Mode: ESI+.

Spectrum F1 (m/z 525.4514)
83.0854	9.72 "C6H11+"
149.1343	9.96
157.1220	9.72 "C9H17O2+"
163.1506	10.21
181.1621	11.68
219.2124	18.70
237.2214	36.65 "C16H29O+"
255.2313	100.00 "C16H31O2+"
256.2403	10.70
271.2260	64.94 "C16H31O3+"
Interpretation: Ion formula C32H61O5+; adduct and structure open. Retention time: 8.7 min.

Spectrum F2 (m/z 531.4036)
149.0954	9.40 "C10H13O+"
164.0829	21.22 "C10H12O2+•"
165.0908	100.00 "C10H13O2+"
166.0953	11.33
265.1075	49.07 "C14H17O5+"
266.1140	6.05
430.3806	94.78 "C29H50O2+•"
431.3865	35.38
432.3851	9.55
531.4040	21.77 "precursor"
Interpretation: Formula C33H54O5, ion [M+H]+. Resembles vitamin e succinate (Cc1c(C)c2c(c(C)c1OC(=O)CCC(=O)O)CCC(C)(CCCC(C)CCCC(C)CCCC(C)C)O2) but not peak for peak; possibly an isomer. Chain isomers are possible. Class: Lipids and lipid-like molecules > Prenol lipids. Retention time: 9.2 min.

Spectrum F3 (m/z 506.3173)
89.0588	21.09 "C4H9O2+"
103.0388	100.00 "C4H7O3+"
133.0861	15.08
147.0656	22.34 "C6H11O4+"
191.0906	15.11 "C8H15O5+"
235.1187	14.42 "C13H17NO3+•"
441.2350	21.17
451.2171	27.51
487.2390	54.25
504.2659	86.43
Interpretation: C21H48NO12+; most likely C21H44O12 as [M+NH4]+. No structure assigned. Retention time: 2.8 min.

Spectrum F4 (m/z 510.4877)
109.0994	10.97
137.1370	10.46
185.1998	9.44
339.3069	10.97
474.4870	10.21
492.4789	100.00 "C32H62NO2+ (loss of H2O)"
493.4833	38.53
494.4818	31.64
508.5456	13.27
510.4811	14.28 "precursor"
Interpretation: Ion formula C32H64NO3+; adduct and structure open. Retention time: 9.4 min.

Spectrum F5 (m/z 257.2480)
83.0864	9.48 "C6H11+"
89.0587	16.66
95.0851	3.89 "C7H11+"
97.0979	4.44
103.0744	15.26 "C5H11O2+"
104.0811	3.59
135.1172	4.32 "C10H15+"
177.1594	3.22
201.1859	4.80
257.2484	100.00 "precursor"
Interpretation: Ion formula C16H33O2+; adduct and structure open. Class: Fatty Acyls. Retention time: 7.6 min.

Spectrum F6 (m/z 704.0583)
81.0356	11.86
180.9709	8.97 "C3H4F2KO4+"
248.9814	9.30
352.0218	11.22
435.9502	9.61
539.9512	9.30
583.9379	9.61
602.0184	9.30
603.0273	10.58
644.0076	100.00 "C24H24BrF2KO11+•"
Interpretation: C26H30BrF2KNO12+ fits the precursor and fragments; [M+K]+ of C26H30BrF2NO12. Structure not assigned. Retention time: 1.5 min.

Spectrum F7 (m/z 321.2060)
143.0862	14.14 "C11H11+"
199.1456	30.83
227.1413	21.73 "C16H19O+ (loss of C3H10O3)"
239.1789	33.94 "C18H23+ (loss of CH6O4)"
245.1552	10.06
257.1909	100.00 "C18H25O+ (loss of CH2O2 + H2O)"
258.1914	15.64
285.1850	47.53 "C19H25O2+ (loss of 2 H2O)"
286.1892	11.57
303.1929	31.37 "C19H27O3+ (loss of H2O)"
Interpretation: Ion formula C19H29O4+; adduct and structure open. Retention time: 3.8 min.

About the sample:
Sample origin: Homo sapiens
MS platform: maXis
Study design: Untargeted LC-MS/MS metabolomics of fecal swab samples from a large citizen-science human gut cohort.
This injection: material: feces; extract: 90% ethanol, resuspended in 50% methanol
Title: AmericanGut3K dataset
MassIVE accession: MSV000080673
